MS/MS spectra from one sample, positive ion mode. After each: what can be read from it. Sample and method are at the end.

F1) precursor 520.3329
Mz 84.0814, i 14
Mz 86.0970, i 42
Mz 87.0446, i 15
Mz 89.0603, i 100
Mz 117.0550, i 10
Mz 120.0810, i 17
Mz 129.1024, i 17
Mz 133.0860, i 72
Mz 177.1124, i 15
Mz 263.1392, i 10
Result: Peaks explained: 177.1124 C8H17O4+, 117.0550 C5H9O3+, 89.0603 C4H9O2+, 87.0446 C4H7O2+. The ion is C22H50NO12+. Class: Organooxygen compounds. Estimated probability 1.00. Observed at 4.4 min.

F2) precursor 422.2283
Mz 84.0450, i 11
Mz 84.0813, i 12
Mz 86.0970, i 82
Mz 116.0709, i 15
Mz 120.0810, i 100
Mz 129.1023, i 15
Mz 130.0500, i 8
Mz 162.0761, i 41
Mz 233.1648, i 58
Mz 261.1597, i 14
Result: Fragments: 233.1648 C14H21N2O+, 162.0761 C6H12NO4+, 129.1023 C6H13N2O+, 120.0810 C8H10N+, 116.0709 C5H10NO2+, 86.0970 C5H12N+. Ion C21H32N3O6+, likely [M+H]+ of C21H31N3O6; structure open. Estimated probability 0.98. Observed at 4.4 min.

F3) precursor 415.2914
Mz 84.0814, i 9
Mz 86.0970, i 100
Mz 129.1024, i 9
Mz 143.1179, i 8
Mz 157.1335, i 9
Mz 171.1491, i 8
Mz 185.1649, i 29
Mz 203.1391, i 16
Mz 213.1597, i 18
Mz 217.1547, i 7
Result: Peaks explained: 213.1597 C11H21N2O2+, 203.1391 C9H19N2O3+, 185.1649 C10H21N2O+, 157.1335 C8H17N2O+, 129.1024 C6H13N2O+, 86.0970 C5H12N+. Ion C20H39N4O5+, likely [M+H]+ of C20H38N4O5; structure open. Estimated probability 0.96. Observed at 4.5 min.

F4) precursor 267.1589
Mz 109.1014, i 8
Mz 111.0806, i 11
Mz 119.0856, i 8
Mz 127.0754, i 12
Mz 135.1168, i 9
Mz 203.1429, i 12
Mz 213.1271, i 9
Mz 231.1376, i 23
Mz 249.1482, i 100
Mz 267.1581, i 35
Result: Assigned ions: 249.1482 C15H21O3+, 231.1376 C15H19O2+, 203.1429 C14H19O+, 135.1168 C10H15+, 127.0754 C7H11O2+, 111.0806 C7H11O+. The ion is C15H23O4+. Class: Prenol lipids. Estimated probability 1.00. Observed at 4.7 min.

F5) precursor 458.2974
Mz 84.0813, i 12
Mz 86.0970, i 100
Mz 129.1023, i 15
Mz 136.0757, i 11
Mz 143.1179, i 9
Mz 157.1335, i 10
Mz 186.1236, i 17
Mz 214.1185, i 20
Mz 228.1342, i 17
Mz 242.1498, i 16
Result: Fragment formulas: 214.1185 C9H16N3O3+, 86.0970 C5H12N+. Ion C21H40N5O6+, likely [M+H]+ of C21H39N5O6; structure open. Estimated probability 0.95. Observed at 4.6 min.

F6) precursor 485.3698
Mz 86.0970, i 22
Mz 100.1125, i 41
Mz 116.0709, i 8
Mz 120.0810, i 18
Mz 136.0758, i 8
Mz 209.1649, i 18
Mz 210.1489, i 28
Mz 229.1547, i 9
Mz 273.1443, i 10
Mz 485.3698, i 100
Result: Assigned ions: 273.1443 C12H21N2O5+, 210.1489 C12H20NO2+, 209.1649 C12H21N2O+, 120.0810 C8H10N+, 100.1125 C6H14N+, 86.0970 C5H12N+. Ion C25H49N4O5+, likely [M+H]+ of C25H48N4O5; structure open. Estimated probability 0.91. Observed at 4.5 min.

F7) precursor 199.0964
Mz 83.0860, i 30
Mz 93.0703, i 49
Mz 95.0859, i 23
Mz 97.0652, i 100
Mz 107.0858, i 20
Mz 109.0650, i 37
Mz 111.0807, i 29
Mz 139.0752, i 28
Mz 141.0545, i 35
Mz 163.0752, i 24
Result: Main product ions: 109.0650 C7H9O+, 97.0652 C6H9O+, 93.0703 C7H9+. The ion is C10H15O4+. Estimated probability 1.00. Observed at 4.6 min.

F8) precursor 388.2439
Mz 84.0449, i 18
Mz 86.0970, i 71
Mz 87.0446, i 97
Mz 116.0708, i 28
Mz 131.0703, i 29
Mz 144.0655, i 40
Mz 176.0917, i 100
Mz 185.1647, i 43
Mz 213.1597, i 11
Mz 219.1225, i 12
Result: Fragments: 176.0917 C7H14NO4+, 87.0446 C4H7O2+, 86.0970 C5H12N+. Ion C18H34N3O6+, likely [M+H]+ of C18H33N3O6; structure open. Class: Polypeptides. Estimated probability 0.96. Observed at 4.3 min.

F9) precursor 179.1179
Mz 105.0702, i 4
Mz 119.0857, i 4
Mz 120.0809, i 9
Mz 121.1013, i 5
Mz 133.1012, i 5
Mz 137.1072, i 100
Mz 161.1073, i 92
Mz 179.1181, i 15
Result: Main product ions: 161.1073 C10H13N2+, 137.1072 C8H13N2+, 120.0809 C8H10N+, 105.0702 C8H9+. The ion is C10H15N2O+. Class: Benzene and substituted derivatives. Estimated probability 1.00. Observed at 4.6 min.

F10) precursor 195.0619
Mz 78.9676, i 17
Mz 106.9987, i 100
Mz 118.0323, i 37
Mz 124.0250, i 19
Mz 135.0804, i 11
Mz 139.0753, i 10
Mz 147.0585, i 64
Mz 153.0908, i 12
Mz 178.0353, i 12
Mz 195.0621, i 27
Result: Main product ions: 147.0585 C5H11N2OS+, 118.0323 C4H8NOS+, 106.9987 C3H7S2+. Ion C6H15N2OS2+, likely [M+H]+ of C6H14N2OS2; structure open. Estimated probability 0.94. Observed at 4.6 min.
Possible structures for C6H14N2OS2 [M+H]+ (probability): CSSCCNC(=O)CCN (in silico) 0.21; none of these 0.79

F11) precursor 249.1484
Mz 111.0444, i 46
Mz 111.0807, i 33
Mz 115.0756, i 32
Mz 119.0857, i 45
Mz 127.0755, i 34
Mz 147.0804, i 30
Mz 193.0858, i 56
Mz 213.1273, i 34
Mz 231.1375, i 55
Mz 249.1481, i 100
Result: The ion is C15H21O3+. Estimated probability 1.00. Observed at 4.7 min.

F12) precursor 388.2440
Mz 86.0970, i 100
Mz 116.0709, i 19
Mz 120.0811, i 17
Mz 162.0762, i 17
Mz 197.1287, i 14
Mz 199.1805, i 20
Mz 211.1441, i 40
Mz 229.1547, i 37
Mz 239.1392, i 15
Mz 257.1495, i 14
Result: Main product ions: 229.1547 C11H21N2O3+, 211.1441 C11H19N2O2+, 86.0970 C5H12N+. Ion C18H34N3O6+, likely [M+H]+ of C18H33N3O6; structure open. Estimated probability 0.98. Observed at 4.7 min.

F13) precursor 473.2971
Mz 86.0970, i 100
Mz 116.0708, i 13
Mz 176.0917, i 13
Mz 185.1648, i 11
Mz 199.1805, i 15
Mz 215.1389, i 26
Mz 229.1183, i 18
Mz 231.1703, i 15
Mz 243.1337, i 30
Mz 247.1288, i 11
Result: Main product ions: 243.1337 C11H19N2O4+, 215.1389 C10H19N2O3+, 86.0970 C5H12N+. Ion C22H41N4O7+, likely [M+H]+ of C22H40N4O7; structure open. Estimated probability 0.96. Observed at 4.7 min.

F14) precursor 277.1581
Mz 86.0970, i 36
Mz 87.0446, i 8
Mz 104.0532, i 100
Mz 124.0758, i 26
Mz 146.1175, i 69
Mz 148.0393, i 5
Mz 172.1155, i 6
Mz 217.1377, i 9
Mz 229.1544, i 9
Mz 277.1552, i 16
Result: Main product ions: 146.1175 C7H16NO2+, 104.0532 C4H10NS+, 86.0970 C5H12N+. Ion C12H25N2O3S+, likely [M+H]+ of C12H24N2O3S; structure open. Class: Carboxylic acids and derivatives. Estimated probability 0.94. Observed at 4.7 min.

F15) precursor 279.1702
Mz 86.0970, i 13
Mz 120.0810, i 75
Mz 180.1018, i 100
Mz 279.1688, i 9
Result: Main product ions: 180.1018 C10H14NO2+, 120.0810 C8H10N+, 86.0970 C5H12N+. Ion C15H23N2O3+, likely [M+H]+ of C15H22N2O3; structure open. Class: Carboxylic acids and derivatives. Estimated probability 0.95. Observed at 4.7 min.
Possible structures for C15H22N2O3 [M+H]+ (probability): COC(=O)C(Cc1ccccc1)NC(=O)C(N)C(C)C 0.19; none of these 0.81

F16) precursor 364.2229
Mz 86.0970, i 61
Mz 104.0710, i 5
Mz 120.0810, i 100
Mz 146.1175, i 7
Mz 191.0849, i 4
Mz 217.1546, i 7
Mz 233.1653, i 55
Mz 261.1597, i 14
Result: Fragment formulas: 261.1597 C15H21N2O2+, 233.1653 C14H21N2O+, 217.1546 C10H21N2O3+, 146.1175 C7H16NO2+, 120.0810 C8H10N+, 86.0970 C5H12N+. Ion C19H30N3O4+, likely [M+H]+ of C19H29N3O4; structure open. Estimated probability 0.97. Observed at 4.8 min.

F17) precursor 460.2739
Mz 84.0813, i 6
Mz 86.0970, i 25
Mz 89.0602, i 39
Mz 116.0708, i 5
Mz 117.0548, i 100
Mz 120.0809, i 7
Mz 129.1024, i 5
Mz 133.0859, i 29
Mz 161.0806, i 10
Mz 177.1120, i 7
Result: Fragment formulas: 161.0806 C7H13O4+, 117.0548 C5H9O3+, 89.0602 C4H9O2+. The ion is C19H42NO11+. Class: Carboxylic acids and derivatives. Estimated probability 1.00. Observed at 4.6 min.

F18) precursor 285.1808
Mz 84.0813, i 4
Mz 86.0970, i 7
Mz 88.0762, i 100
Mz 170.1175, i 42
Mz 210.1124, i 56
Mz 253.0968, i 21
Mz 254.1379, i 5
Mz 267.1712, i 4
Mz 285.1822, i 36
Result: Fragments: 210.1124 C11H16NO3+, 88.0762 C4H10NO+. Ion formula probably C14H25N2O4+. Estimated probability 0.82. Observed at 4.6 min.

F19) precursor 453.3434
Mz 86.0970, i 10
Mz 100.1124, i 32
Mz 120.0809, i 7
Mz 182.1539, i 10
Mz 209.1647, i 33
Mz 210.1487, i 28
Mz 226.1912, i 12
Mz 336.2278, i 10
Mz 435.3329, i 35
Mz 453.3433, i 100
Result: Fragment formulas: 435.3329 C24H43N4O3+, 209.1647 C12H21N2O+, 100.1124 C6H14N+. The ion is C24H45N4O4+. Class: Lactams. Estimated probability 1.00. Observed at 4.6 min.

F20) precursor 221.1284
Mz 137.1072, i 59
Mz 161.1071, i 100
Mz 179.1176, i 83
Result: Ion C12H17N2O2+, likely [M+H]+ of C12H16N2O2; structure open. Estimated probability 1.00. Observed at 4.6 min.
Possible structures for C12H16N2O2 [M+H]+ (probability): N-(2-acetamido-4,5-dimethylphenyl)acetamide, CC(=O)Nc1cc(C)c(C)cc1NC(C)=O 0.30; none of these 0.70

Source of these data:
Source given for the study: environmental samples
MS platform: Q Exactive
Preparation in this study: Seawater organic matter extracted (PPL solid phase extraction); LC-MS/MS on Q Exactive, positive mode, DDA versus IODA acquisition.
Material: seawater dissolved organic matter
Method: IODA acquisition, positive mode
Title: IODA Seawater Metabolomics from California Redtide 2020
